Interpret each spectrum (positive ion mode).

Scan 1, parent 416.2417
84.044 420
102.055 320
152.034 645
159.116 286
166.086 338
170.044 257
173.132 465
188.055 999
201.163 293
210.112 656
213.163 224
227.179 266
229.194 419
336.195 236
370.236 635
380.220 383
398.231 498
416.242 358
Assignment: C24H34NO5+; most likely C24H33NO5 as [M+H]+. No structure assigned. Elutes at 5.0 min.
Peak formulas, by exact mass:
- 416.242 = C24H34NO5+ (precursor)
- 398.231 = C24H32NO4+ (loss of H2O)
- 380.220 = C24H30NO3+ (loss of 2 H2O)
- 370.236 = C23H32NO3+ (loss of CH2O2)
- 336.195 = C22H26NO2+ (loss of C2H8O3)
- 229.194 = C17H25+
- 227.179 = C17H23+
- 213.163 = C16H21+
- 210.112 = C11H16NO3+
- 201.163 = C15H21+
- 188.055 = C7H10NO5+
- 173.132 = C13H17+
- 170.044 = C7H8NO4+
- 166.086 = C9H12NO2+
- 159.116 = C12H15+
- 152.034 = C7H6NO3+
- 102.055 = C4H8NO2+
- 84.044 = C4H6NO+

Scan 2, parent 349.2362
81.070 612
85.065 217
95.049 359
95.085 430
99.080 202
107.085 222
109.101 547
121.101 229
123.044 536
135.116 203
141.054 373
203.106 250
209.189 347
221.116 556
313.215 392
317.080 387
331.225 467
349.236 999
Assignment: Composition C21H33O4+; not identified further. Elutes at 5.0 min.
Peak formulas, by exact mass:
- 349.236 = C21H33O4+ (precursor)
- 331.225 = C21H31O3+ (loss of H2O)
- 313.215 = C21H29O2+ (loss of 2 H2O)
- 221.116 = C13H17O3+
- 209.189 = C14H25O+
- 203.106 = C13H15O2+
- 141.054 = C7H9O3+
- 135.116 = C10H15+
- 123.044 = C7H7O2+
- 121.101 = C9H13+
- 109.101 = C8H13+
- 107.085 = C8H11+
- 99.080 = C6H11O+
- 95.085 = C7H11+
- 95.049 = C6H7O+
- 85.065 = C5H9O+
- 81.070 = C6H9+

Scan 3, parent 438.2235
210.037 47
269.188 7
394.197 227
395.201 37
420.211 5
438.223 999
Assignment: C24H33NNaO5+; most likely C24H33NO5 as [M+Na]+. No structure assigned. Elutes at 5.1 min.
Peak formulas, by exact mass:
- 438.223 = C24H33NNaO5+ (precursor)
- 394.197 = C22H29NNaO4+ (loss of C2H4O)
- 210.037 = C7H9NNaO5+

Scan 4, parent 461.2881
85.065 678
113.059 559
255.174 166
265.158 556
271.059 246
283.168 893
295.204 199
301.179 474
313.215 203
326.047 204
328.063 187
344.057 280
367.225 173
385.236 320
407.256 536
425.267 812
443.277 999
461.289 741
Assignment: Composition C27H41O6+; not identified further. Elutes at 5.1 min.
Peak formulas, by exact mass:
- 461.289 = C27H41O6+ (precursor)
- 443.277 = C27H39O5+ (loss of H2O)
- 425.267 = C27H37O4+ (loss of 2 H2O)
- 407.256 = C27H35O3+ (loss of 3 H2O)
- 385.236 = C24H33O4+ (loss of C3H8O2)
- 367.225 = C24H31O3+ (loss of C3H10O3)
- 313.215 = C21H29O2+
- 301.179 = C19H25O3+
- 295.204 = C21H27O+
- 283.168 = C19H23O2+
- 255.174 = C18H23O+
- 113.059 = C6H9O2+
- 85.065 = C5H9O+

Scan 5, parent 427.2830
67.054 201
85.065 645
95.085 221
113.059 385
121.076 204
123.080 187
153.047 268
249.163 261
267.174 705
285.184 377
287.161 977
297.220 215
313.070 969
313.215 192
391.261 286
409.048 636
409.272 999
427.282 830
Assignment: Composition C27H39O4+; not identified further. Class: Steroids and steroid derivatives. Elutes at 5.1 min.
Peak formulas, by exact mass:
- 427.282 = C27H39O4+ (precursor)
- 409.272 = C27H37O3+ (loss of H2O)
- 391.261 = C27H35O2+ (loss of 2 H2O)
- 313.215 = C21H29O2+
- 297.220 = C21H29O+
- 285.184 = C19H25O2+
- 267.174 = C19H23O+
- 249.163 = C19H21+
- 123.080 = C8H11O+
- 113.059 = C6H9O2+
- 95.085 = C7H11+
- 85.065 = C5H9O+
- 67.054 = C5H7+

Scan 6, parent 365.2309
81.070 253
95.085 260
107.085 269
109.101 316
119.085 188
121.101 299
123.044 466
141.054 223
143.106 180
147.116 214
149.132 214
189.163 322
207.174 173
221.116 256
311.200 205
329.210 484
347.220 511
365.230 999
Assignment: Composition C21H33O5+; not identified further. Elutes at 5.1 min.
Peak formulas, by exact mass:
- 365.230 = C21H33O5+ (precursor)
- 347.220 = C21H31O4+ (loss of H2O)
- 329.210 = C21H29O3+ (loss of 2 H2O)
- 311.200 = C21H27O2+ (loss of 3 H2O)
- 221.116 = C13H17O3+
- 207.174 = C14H23O+
- 189.163 = C14H21+
- 149.132 = C11H17+
- 147.116 = C11H15+
- 143.106 = C8H15O2+
- 141.054 = C7H9O3+
- 123.044 = C7H7O2+
- 121.101 = C9H13+
- 119.085 = C9H11+
- 109.101 = C8H13+
- 107.085 = C8H11+
- 95.085 = C7H11+
- 81.070 = C6H9+

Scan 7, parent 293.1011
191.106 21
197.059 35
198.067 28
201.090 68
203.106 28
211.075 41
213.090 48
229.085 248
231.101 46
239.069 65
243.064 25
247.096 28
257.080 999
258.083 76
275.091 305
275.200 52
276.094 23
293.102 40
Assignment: [M+H]+ of Altenuene (C15H16O6); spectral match. CC12CC(O)C(O)C=C1c1cc(OC)cc(O)c1C(=O)O2. Class: Organoheterocyclic compounds / Benzopyrans. Elutes at 5.1 min.
Peak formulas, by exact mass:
- 293.102 = C15H17O6+ (precursor)
- 275.091 = C15H15O5+ (loss of H2O)
- 257.080 = C15H13O4+ (loss of 2 H2O)
- 239.069 = C15H11O3+ (loss of 3 H2O)
- 231.101 = C14H15O3+ (loss of CH2O3)
- 229.085 = C14H13O3+ (loss of CH2O2 + H2O)
- 213.090 = C14H13O2+ (loss of CH4O4)
- 211.075 = C14H11O2+ (loss of CH6O4)
- 203.106 = C13H15O2+ (loss of C2H2O4)
- 201.090 = C13H13O2+ (loss of C2H4O4)
- 197.059 = C13H9O2+ (loss of C2H8O4)
- 191.106 = C12H15O2+

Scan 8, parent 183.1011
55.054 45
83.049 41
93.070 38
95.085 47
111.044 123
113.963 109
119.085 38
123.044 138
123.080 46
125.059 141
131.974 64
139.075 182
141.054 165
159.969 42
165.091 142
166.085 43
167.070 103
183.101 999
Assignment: C10H15O3+; most likely C10H14O3 as [M+H]+. No structure assigned. Elutes at 5.1 min.
Peak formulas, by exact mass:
- 183.101 = C10H15O3+ (precursor)
- 167.070 = C9H11O3+ (loss of CH4)
- 165.091 = C10H13O2+ (loss of H2O)
- 141.054 = C7H9O3+ (loss of C3H6)
- 139.075 = C8H11O2+ (loss of C2H4O)
- 125.059 = C7H9O2+ (loss of C3H6O)
- 123.080 = C8H11O+ (loss of C2H4O2)
- 123.044 = C7H7O2+ (loss of C3H8O)
- 119.085 = C9H11+ (loss of CH2O2 + H2O)
- 111.044 = C6H7O2+ (loss of C4H8O)
- 95.085 = C7H11+ (loss of C3H4O3)
- 93.070 = C7H9+ (loss of C3H6O3)
- 83.049 = C5H7O+
- 55.054 = C4H7+

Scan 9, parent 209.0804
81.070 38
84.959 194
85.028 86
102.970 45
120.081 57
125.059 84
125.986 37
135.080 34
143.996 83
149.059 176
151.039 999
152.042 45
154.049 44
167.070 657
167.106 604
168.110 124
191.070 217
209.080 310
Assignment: C11H13O4+; most likely C11H12O4 as [M+H]+. No structure assigned. Elutes at 5.2 min.
Possible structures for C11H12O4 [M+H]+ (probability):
- Cc1cc(O)cc2c1C(=O)CC(C)(O)O2 (in silico) 8%
- 1-(2,4-dihydroxy-6-methylphenyl)butane-1,3-dione, CC(=O)CC(=O)c1c(C)cc(O)cc1O 7%
- 2,5-dihydroxy-2,8-dimethyl-3H-chromen-4-one, Cc1ccc(O)c2c1OC(C)(O)CC2=O 3%
- 2,5-dihydroxy-2,6-dimethyl-3H-chromen-4-one, Cc1ccc2c(c1O)C(=O)CC(C)(O)O2 3%
- not listed 79%
Peak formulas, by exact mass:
- 209.080 = C11H13O4+ (precursor)
- 191.070 = C11H11O3+ (loss of H2O)
- 167.070 = C9H11O3+ (loss of C2H2O)
- 151.039 = C8H7O3+ (loss of C3H6O)
- 149.059 = C9H9O2+ (loss of C2H4O2)
- 125.059 = C7H9O2+ (loss of C4H4O2)
- 85.028 = C4H5O2+

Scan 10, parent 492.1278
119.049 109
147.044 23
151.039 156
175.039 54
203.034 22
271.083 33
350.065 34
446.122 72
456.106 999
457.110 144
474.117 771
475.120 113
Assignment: Tentative composition C26H22NO9+. Elutes at 5.2 min.
Peak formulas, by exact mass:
- 474.117 = C26H20NO8+ (loss of H2O)
- 456.106 = C26H18NO7+ (loss of 2 H2O)
- 446.122 = C25H20NO7+ (loss of CH2O2)
- 175.039 = C10H7O3+
- 151.039 = C8H7O3+
- 119.049 = C8H7O+

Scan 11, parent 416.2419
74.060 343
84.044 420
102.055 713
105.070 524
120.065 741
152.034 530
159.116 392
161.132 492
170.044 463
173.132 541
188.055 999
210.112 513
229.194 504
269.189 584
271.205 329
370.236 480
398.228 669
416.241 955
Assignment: C24H34NO5+; most likely C24H33NO5 as [M+H]+. No structure assigned. Elutes at 5.2 min.
Peak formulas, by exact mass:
- 416.241 = C24H34NO5+ (precursor)
- 370.236 = C23H32NO3+ (loss of CH2O2)
- 271.205 = C19H27O+
- 269.189 = C19H25O+
- 229.194 = C17H25+
- 210.112 = C11H16NO3+
- 188.055 = C7H10NO5+
- 173.132 = C13H17+
- 170.044 = C7H8NO4+
- 161.132 = C12H17+
- 159.116 = C12H15+
- 152.034 = C7H6NO3+
- 120.065 = C4H10NO3+
- 105.070 = C8H9+
- 102.055 = C4H8NO2+
- 84.044 = C4H6NO+
- 74.060 = C3H8NO+

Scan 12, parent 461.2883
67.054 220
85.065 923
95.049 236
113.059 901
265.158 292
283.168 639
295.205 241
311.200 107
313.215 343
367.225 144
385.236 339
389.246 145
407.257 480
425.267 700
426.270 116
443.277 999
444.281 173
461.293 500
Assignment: Not annotated. Elutes at 5.2 min.

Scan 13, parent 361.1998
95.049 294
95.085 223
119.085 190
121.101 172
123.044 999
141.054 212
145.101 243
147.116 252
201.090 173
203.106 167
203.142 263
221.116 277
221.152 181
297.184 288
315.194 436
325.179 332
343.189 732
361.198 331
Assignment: Composition C21H29O5+; not identified further. Class: Prenol lipids. Elutes at 5.2 min.
Peak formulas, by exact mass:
- 361.198 = C21H29O5+ (precursor)
- 343.189 = C21H27O4+ (loss of H2O)
- 325.179 = C21H25O3+ (loss of 2 H2O)
- 315.194 = C20H27O3+ (loss of CH2O2)
- 297.184 = C20H25O2+ (loss of CH2O2 + H2O)
- 221.116 = C13H17O3+
- 203.142 = C14H19O+
- 203.106 = C13H15O2+
- 201.090 = C13H13O2+
- 147.116 = C11H15+
- 145.101 = C11H13+
- 141.054 = C7H9O3+
- 123.044 = C7H7O2+
- 121.101 = C9H13+
- 119.085 = C9H11+
- 95.085 = C7H11+
- 95.049 = C6H7O+

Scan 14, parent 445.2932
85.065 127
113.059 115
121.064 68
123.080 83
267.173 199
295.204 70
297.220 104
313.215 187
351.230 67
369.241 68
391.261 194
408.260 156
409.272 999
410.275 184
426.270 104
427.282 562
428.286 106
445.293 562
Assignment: Composition C27H41O5+; not identified further. Elutes at 5.3 min.
Peak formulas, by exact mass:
- 445.293 = C27H41O5+ (precursor)
- 427.282 = C27H39O4+ (loss of H2O)
- 409.272 = C27H37O3+ (loss of 2 H2O)
- 391.261 = C27H35O2+ (loss of 3 H2O)
- 369.241 = C24H33O3+ (loss of C3H8O2)
- 351.230 = C24H31O2+ (loss of C3H10O3)
- 313.215 = C21H29O2+
- 297.220 = C21H29O+
- 295.204 = C21H27O+
- 267.173 = C19H23O+
- 123.080 = C8H11O+
- 121.064 = C8H9O+
- 113.059 = C6H9O2+
- 85.065 = C5H9O+

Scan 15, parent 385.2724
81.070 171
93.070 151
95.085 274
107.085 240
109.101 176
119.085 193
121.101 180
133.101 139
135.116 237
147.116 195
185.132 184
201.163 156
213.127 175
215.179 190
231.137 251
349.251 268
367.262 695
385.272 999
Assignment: Composition C25H37O3+; not identified further. Elutes at 5.3 min.
Peak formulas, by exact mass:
- 385.272 = C25H37O3+ (precursor)
- 367.262 = C25H35O2+ (loss of H2O)
- 349.251 = C25H33O+ (loss of 2 H2O)
- 231.137 = C15H19O2+
- 215.179 = C16H23+
- 213.127 = C15H17O+
- 201.163 = C15H21+
- 185.132 = C14H17+
- 147.116 = C11H15+
- 135.116 = C10H15+
- 133.101 = C10H13+
- 121.101 = C9H13+
- 119.085 = C9H11+
- 109.101 = C8H13+
- 107.085 = C8H11+
- 95.085 = C7H11+
- 93.070 = C7H9+
- 81.070 = C6H9+

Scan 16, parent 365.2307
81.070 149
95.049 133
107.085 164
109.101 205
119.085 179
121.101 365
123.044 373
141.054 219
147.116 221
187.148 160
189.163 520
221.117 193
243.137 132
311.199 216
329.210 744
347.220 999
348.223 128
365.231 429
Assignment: Composition C21H33O5+; not identified further. Elutes at 5.3 min.
Peak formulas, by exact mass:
- 365.231 = C21H33O5+ (precursor)
- 347.220 = C21H31O4+ (loss of H2O)
- 329.210 = C21H29O3+ (loss of 2 H2O)
- 311.199 = C21H27O2+ (loss of 3 H2O)
- 221.117 = C13H17O3+
- 189.163 = C14H21+
- 187.148 = C14H19+
- 147.116 = C11H15+
- 141.054 = C7H9O3+
- 123.044 = C7H7O2+
- 121.101 = C9H13+
- 119.085 = C9H11+
- 109.101 = C8H13+
- 107.085 = C8H11+
- 95.049 = C6H7O+
- 81.070 = C6H9+

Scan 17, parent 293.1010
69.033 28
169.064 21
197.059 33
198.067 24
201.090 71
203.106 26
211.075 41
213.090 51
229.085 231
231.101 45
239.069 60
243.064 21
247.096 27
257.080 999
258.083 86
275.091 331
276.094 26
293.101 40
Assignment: Level 2: Altenuene | C15H16O6 | [M+H]+ | O1C(=O)c2c(O)cc(OC)cc2C2=CC(O)C(O)CC12C. Elutes at 5.3 min.
Peak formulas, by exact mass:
- 293.101 = C15H17O6+ (precursor)
- 275.091 = C15H15O5+ (loss of H2O)
- 257.080 = C15H13O4+ (loss of 2 H2O)
- 239.069 = C15H11O3+ (loss of 3 H2O)
- 231.101 = C14H15O3+ (loss of CH2O3)
- 229.085 = C14H13O3+ (loss of CH2O2 + H2O)
- 213.090 = C14H13O2+ (loss of CH4O4)
- 211.075 = C14H11O2+ (loss of CH6O4)
- 203.106 = C13H15O2+ (loss of C2H2O4)
- 201.090 = C13H13O2+ (loss of C2H4O4)
- 197.059 = C13H9O2+ (loss of C2H8O4)
- 169.064 = C12H9O+
- 69.033 = C4H5O+

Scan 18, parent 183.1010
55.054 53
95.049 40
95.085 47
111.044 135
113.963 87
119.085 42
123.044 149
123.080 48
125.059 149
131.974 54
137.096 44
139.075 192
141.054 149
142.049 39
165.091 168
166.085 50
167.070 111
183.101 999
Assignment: C10H15O3+; most likely C10H14O3 as [M+H]+. No structure assigned. Elutes at 5.4 min.
Peak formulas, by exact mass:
- 183.101 = C10H15O3+ (precursor)
- 167.070 = C9H11O3+ (loss of CH4)
- 165.091 = C10H13O2+ (loss of H2O)
- 141.054 = C7H9O3+ (loss of C3H6)
- 139.075 = C8H11O2+ (loss of C2H4O)
- 137.096 = C9H13O+ (loss of CH2O2)
- 125.059 = C7H9O2+ (loss of C3H6O)
- 123.080 = C8H11O+ (loss of C2H4O2)
- 123.044 = C7H7O2+ (loss of C3H8O)
- 119.085 = C9H11+ (loss of CH2O2 + H2O)
- 111.044 = C6H7O2+ (loss of C4H8O)
- 95.085 = C7H11+ (loss of C3H4O3)
- 95.049 = C6H7O+ (loss of C4H8O2)
- 55.054 = C4H7+

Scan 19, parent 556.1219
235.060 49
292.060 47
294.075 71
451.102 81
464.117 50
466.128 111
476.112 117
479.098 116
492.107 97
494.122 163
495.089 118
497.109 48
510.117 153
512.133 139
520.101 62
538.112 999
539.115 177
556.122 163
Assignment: Composition C30H22NO10+; not identified further. Elutes at 5.4 min.
Peak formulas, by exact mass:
- 556.122 = C30H22NO10+ (precursor)
- 538.112 = C30H20NO9+ (loss of H2O)
- 520.101 = C30H18NO8+ (loss of 2 H2O)
- 512.133 = C29H22NO8+ (loss of CO2)
- 510.117 = C29H20NO8+ (loss of CH2O2)
- 494.122 = C29H20NO7+ (loss of CH2O3)
- 492.107 = C29H18NO7+ (loss of CH2O2 + H2O)
- 479.098 = C28H17NO7+•
- 476.112 = C29H18NO6+ (loss of CH4O4)
- 466.128 = C28H20NO6+ (loss of C2H2O4)
- 451.102 = C24H19O9+
- 294.075 = C17H12NO4+
- 292.060 = C17H10NO4+
- 235.060 = C12H11O5+

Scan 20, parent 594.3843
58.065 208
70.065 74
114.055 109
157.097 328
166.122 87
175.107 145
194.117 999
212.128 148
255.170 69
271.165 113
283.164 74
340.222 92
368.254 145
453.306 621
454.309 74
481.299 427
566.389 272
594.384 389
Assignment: C30H52N5O7+; most likely C30H51N5O7 as [M+H]+. No structure assigned. Class: Peptidomimetics. Elutes at 5.4 min.
Possible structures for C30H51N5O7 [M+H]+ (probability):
- Destruxin B, CCC(C)C1N=C(O)C2CCCN2C(=O)C(CC(C)C)OC(=O)CCN=C(O)C(C)N(C)C(=O)C(C(C)C)N(C)C1=O 11%
- Bursaphelocide-B, CCC(C)C1N=C(O)C2CCCN2C(=O)C(C(C)CC)OC(=O)CCN=C(O)C(C)N(C)C(=O)C(C(C)C)N(C)C1=O 4%
- not listed 85%
Peak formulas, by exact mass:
- 594.384 = C30H52N5O7+ (precursor)
- 566.389 = C29H52N5O6+ (loss of CO)
- 481.299 = C24H41N4O6+
- 453.306 = C23H41N4O5+
- 368.254 = C19H34N3O4+
- 340.222 = C17H30N3O4+
- 283.164 = C14H23N2O4+
- 271.165 = C13H23N2O4+
- 255.170 = C13H23N2O3+
- 212.128 = C11H18NO3+
- 194.117 = C11H16NO2+
- 175.107 = C7H15N2O3+
- 166.122 = C10H16NO+
- 157.097 = C7H13N2O2+
- 114.055 = C5H8NO2+
- 70.065 = C4H8N+
- 58.065 = C3H8N+

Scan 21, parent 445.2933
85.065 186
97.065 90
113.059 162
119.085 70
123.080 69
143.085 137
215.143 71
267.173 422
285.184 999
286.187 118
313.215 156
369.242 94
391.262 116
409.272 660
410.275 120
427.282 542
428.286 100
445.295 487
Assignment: Composition C27H41O5+; not identified further. Elutes at 5.5 min.
Peak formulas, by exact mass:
- 445.295 = C27H41O5+ (precursor)
- 427.282 = C27H39O4+ (loss of H2O)
- 409.272 = C27H37O3+ (loss of 2 H2O)
- 391.262 = C27H35O2+ (loss of 3 H2O)
- 369.242 = C24H33O3+ (loss of C3H8O2)
- 313.215 = C21H29O2+
- 285.184 = C19H25O2+
- 267.173 = C19H23O+
- 215.143 = C15H19O+
- 143.085 = C11H11+
- 123.080 = C8H11O+
- 119.085 = C9H11+
- 113.059 = C6H9O2+
- 97.065 = C6H9O+
- 85.065 = C5H9O+

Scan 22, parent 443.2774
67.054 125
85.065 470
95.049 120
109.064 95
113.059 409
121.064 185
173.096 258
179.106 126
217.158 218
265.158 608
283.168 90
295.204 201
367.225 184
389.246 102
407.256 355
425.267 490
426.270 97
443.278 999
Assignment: Composition C27H39O5+; not identified further. Elutes at 5.5 min.
Peak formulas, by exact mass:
- 443.278 = C27H39O5+ (precursor)
- 425.267 = C27H37O4+ (loss of H2O)
- 407.256 = C27H35O3+ (loss of 2 H2O)
- 389.246 = C27H33O2+ (loss of 3 H2O)
- 367.225 = C24H31O3+ (loss of C3H8O2)
- 295.204 = C21H27O+
- 283.168 = C19H23O2+
- 265.158 = C19H21O+
- 217.158 = C15H21O+
- 179.106 = C11H15O2+
- 173.096 = C12H13O+
- 121.064 = C8H9O+
- 113.059 = C6H9O2+
- 109.064 = C7H9O+
- 95.049 = C6H7O+
- 85.065 = C5H9O+
- 67.054 = C5H7+

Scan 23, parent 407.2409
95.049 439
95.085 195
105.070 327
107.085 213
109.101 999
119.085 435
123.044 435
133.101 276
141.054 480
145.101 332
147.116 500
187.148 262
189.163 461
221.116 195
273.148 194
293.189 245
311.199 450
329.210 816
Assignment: C23H35O6+; most likely C23H34O6 as [M+H]+. No structure assigned. Elutes at 5.5 min.
Peak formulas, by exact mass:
- 329.210 = C21H29O3+ (loss of C2H6O3)
- 311.199 = C21H27O2+ (loss of C2H8O4)
- 293.189 = C21H25O+
- 273.148 = C17H21O3+
- 221.116 = C13H17O3+
- 189.163 = C14H21+
- 187.148 = C14H19+
- 147.116 = C11H15+
- 145.101 = C11H13+
- 141.054 = C7H9O3+
- 133.101 = C10H13+
- 123.044 = C7H7O2+
- 119.085 = C9H11+
- 109.101 = C8H13+
- 107.085 = C8H11+
- 105.070 = C8H9+
- 95.085 = C7H11+
- 95.049 = C6H7O+

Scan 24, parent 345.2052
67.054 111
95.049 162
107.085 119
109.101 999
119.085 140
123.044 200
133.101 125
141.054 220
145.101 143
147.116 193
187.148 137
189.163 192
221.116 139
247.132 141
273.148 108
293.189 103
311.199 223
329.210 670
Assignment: Composition C21H29O4+; not identified further. Elutes at 5.6 min.
Peak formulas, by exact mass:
- 273.148 = C17H21O3+ (loss of C4H8O)
- 247.132 = C15H19O3+ (loss of C6H10O)
- 221.116 = C13H17O3+
- 189.163 = C14H21+
- 187.148 = C14H19+
- 147.116 = C11H15+
- 145.101 = C11H13+
- 141.054 = C7H9O3+
- 133.101 = C10H13+
- 123.044 = C7H7O2+
- 119.085 = C9H11+
- 109.101 = C8H13+
- 107.085 = C8H11+
- 95.049 = C6H7O+
- 67.054 = C5H7+

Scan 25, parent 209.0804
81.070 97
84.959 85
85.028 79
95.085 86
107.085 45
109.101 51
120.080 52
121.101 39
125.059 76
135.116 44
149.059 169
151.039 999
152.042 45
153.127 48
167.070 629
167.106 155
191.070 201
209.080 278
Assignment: Composition C11H13O4+; not identified further. Elutes at 5.6 min.
Peak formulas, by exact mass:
- 209.080 = C11H13O4+ (precursor)
- 191.070 = C11H11O3+ (loss of H2O)
- 167.070 = C9H11O3+ (loss of C2H2O)
- 151.039 = C8H7O3+ (loss of C3H6O)
- 149.059 = C9H9O2+ (loss of C2H4O2)
- 125.059 = C7H9O2+ (loss of C4H4O2)
- 109.101 = C8H13+ (loss of C3O4)
- 107.085 = C8H11+
- 95.085 = C7H11+
- 85.028 = C4H5O2+
- 81.070 = C6H9+

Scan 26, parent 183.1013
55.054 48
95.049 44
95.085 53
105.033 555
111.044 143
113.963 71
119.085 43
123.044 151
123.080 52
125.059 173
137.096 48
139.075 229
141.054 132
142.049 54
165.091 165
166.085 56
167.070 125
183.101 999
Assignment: Composition C10H15O3+; not identified further. Elutes at 5.6 min.
Peak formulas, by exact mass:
- 183.101 = C10H15O3+ (precursor)
- 167.070 = C9H11O3+ (loss of CH4)
- 165.091 = C10H13O2+ (loss of H2O)
- 141.054 = C7H9O3+ (loss of C3H6)
- 139.075 = C8H11O2+ (loss of C2H4O)
- 137.096 = C9H13O+ (loss of CH2O2)
- 125.059 = C7H9O2+ (loss of C3H6O)
- 123.080 = C8H11O+ (loss of C2H4O2)
- 123.044 = C7H7O2+ (loss of C3H8O)
- 119.085 = C9H11+ (loss of CH2O2 + H2O)
- 111.044 = C6H7O2+ (loss of C4H8O)
- 105.033 = C7H5O+ (loss of C3H10O2)
- 95.085 = C7H11+ (loss of C3H4O3)
- 95.049 = C6H7O+ (loss of C4H8O2)
- 55.054 = C4H7+

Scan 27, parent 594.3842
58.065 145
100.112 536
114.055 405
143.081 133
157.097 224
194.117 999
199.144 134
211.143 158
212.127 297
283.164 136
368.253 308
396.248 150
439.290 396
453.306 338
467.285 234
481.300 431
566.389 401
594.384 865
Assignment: C30H52N5O7+; most likely C30H51N5O7 as [M+H]+. No structure assigned. Class: Peptidomimetics. Elutes at 5.6 min.
Possible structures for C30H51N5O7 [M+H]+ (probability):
- Destruxin B, CCC(C)C1N=C(O)C2CCCN2C(=O)C(CC(C)C)OC(=O)CCN=C(O)C(C)N(C)C(=O)C(C(C)C)N(C)C1=O 10%
- Bursaphelocide-B, CCC(C)C1N=C(O)C2CCCN2C(=O)C(C(C)CC)OC(=O)CCN=C(O)C(C)N(C)C(=O)C(C(C)C)N(C)C1=O 5%
- not listed 85%
Peak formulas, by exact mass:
- 594.384 = C30H52N5O7+ (precursor)
- 566.389 = C29H52N5O6+ (loss of CO)
- 481.300 = C24H41N4O6+
- 467.285 = C23H39N4O6+
- 453.306 = C23H41N4O5+
- 439.290 = C22H39N4O5+
- 396.248 = C20H34N3O5+
- 368.253 = C19H34N3O4+
- 283.164 = C14H23N2O4+
- 212.127 = C11H18NO3+
- 211.143 = C11H19N2O2+
- 199.144 = C10H19N2O2+
- 194.117 = C11H16NO2+
- 157.097 = C7H13N2O2+
- 143.081 = C6H11N2O2+
- 114.055 = C5H8NO2+
- 100.112 = C6H14N+
- 58.065 = C3H8N+

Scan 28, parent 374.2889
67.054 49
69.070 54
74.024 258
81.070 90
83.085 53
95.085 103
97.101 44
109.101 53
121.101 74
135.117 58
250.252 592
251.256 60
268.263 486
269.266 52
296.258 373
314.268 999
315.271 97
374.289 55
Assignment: C20H40NO5+; most likely C20H39NO5 as [M+H]+. No structure assigned. Class: Carboxylic acids and derivatives. Elutes at 5.6 min.
Possible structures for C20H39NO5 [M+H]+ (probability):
- CCCCCCCCCCCCCC(CC(O)C(N)C(=O)O)OC(C)=O (in silico) 12%
- not listed 88%
Peak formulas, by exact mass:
- 374.289 = C20H40NO5+ (precursor)
- 314.268 = C18H36NO3+ (loss of C2H4O2)
- 296.258 = C18H34NO2+ (loss of C2H6O3)
- 268.263 = C17H34NO+
- 250.252 = C17H32N+
- 135.117 = C10H15+
- 121.101 = C9H13+
- 109.101 = C8H13+
- 97.101 = C7H13+
- 95.085 = C7H11+
- 83.085 = C6H11+
- 81.070 = C6H9+
- 74.024 = C2H4NO2+
- 69.070 = C5H9+
- 67.054 = C5H7+

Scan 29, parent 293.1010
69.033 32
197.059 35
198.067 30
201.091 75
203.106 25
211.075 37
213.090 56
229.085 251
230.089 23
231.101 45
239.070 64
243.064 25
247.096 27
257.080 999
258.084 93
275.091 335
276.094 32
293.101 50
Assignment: [M+H]+, C15H16O6, COc1cc(O)c2c(c1)C1=CC(O)C(O)CC1(C)OC2=O, Altenuene [level 2]. Elutes at 5.6 min.
Peak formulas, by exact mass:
- 293.101 = C15H17O6+ (precursor)
- 275.091 = C15H15O5+ (loss of H2O)
- 257.080 = C15H13O4+ (loss of 2 H2O)
- 239.070 = C15H11O3+ (loss of 3 H2O)
- 231.101 = C14H15O3+ (loss of CH2O3)
- 229.085 = C14H13O3+ (loss of CH2O2 + H2O)
- 213.090 = C14H13O2+ (loss of CH4O4)
- 211.075 = C14H11O2+ (loss of CH6O4)
- 203.106 = C13H15O2+ (loss of C2H2O4)
- 201.091 = C13H13O2+ (loss of C2H4O4)
- 197.059 = C13H9O2+ (loss of C2H8O4)
- 69.033 = C4H5O+

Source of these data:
Organism or sample type: Alternaria
MS platform: Q Exactive
Time: 3 weeks
Extract: ethyl acetate
Material: fungal culture extract
Method: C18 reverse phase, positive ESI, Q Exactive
Data set: Chemical and Genetic Fungal Diversity
Accession: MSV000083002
